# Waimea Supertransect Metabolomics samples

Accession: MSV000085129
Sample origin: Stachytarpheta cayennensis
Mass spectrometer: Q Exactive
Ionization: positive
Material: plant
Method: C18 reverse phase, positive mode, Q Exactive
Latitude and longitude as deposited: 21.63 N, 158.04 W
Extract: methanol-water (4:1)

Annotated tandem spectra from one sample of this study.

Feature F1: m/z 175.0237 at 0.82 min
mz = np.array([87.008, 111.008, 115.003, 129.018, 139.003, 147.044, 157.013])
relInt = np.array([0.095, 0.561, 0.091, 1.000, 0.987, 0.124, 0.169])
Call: Ion formula C6H7O6+; adduct and structure open. Confidence 1.00.
Fragment ions: 157.013 = C6H5O5+ loss of H2O | 129.018 = C5H5O4+ loss of CH2O2 | 115.003 = C4H3O4+ loss of C2H4O2 | 111.008 = C5H3O3+ loss of CH2O2 + H2O | 87.008 = C3H3O3+ loss of C3H4O3

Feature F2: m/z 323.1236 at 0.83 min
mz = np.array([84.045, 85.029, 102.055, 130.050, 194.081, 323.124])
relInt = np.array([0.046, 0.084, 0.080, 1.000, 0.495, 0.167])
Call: Ion formula C15H19N2O6+; adduct and structure open. Class: Carboxylic acids and derivatives. Confidence 0.99.
Fragment ions: 323.124 = C15H19N2O6+ precursor | 194.081 = C10H12NO3+ | 130.050 = C5H8NO3+ | 102.055 = C4H8NO2+ | 85.029 = C4H5O2+ | 84.045 = C4H6NO+

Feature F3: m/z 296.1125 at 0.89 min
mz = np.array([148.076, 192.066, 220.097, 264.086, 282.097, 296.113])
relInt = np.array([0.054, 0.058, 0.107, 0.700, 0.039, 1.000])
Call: Ion formula C14H18NO6+; adduct and structure open. Confidence 0.97.
Fragment ions: 296.113 = C14H18NO6+ precursor | 282.097 = C13H16NO6+ loss of CH2 | 264.086 = C13H14NO5+ loss of CH4O | 220.097 = C12H14NO3+ loss of C2H4O3 | 192.066 = C10H10NO3+ | 148.076 = C9H10NO+

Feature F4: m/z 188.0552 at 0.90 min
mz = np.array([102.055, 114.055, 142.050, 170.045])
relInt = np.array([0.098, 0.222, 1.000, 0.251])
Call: Ion formula C7H10NO5+; adduct and structure open. Class: Carboxylic acids and derivatives. Confidence 0.99.
Fragment ions: 170.045 = C7H8NO4+ loss of H2O | 142.050 = C6H8NO3+ loss of CH2O2 | 114.055 = C5H8NO2+ loss of C2H2O3 | 102.055 = C4H8NO2+ loss of C3H2O3
Possible structures for C7H9NO5 [M+H]+ (probability): Macpca, O=C(O)CC(=O)NC1(C(=O)O)CC1 22% | something else 78%

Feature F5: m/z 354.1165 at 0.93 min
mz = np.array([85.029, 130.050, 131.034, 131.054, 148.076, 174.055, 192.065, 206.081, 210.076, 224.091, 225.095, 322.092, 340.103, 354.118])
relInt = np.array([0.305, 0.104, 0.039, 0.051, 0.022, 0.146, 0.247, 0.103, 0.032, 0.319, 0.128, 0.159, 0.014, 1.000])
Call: Ion formula C16H20NO8+; adduct and structure open. Confidence 1.00.
Fragment ions: 354.118 = C16H20NO8+ precursor | 340.103 = C15H18NO8+ loss of CH2 | 322.092 = C15H16NO7+ loss of CH4O | 224.091 = C11H14NO4+ | 210.076 = C10H12NO4+ | 206.081 = C11H12NO3+ | 192.065 = C10H10NO3+ | 174.055 = C10H8NO2+ | 148.076 = C9H10NO+ | 131.034 = C5H7O4+ | 130.050 = C5H8NO3+ | 85.029 = C4H5O2+
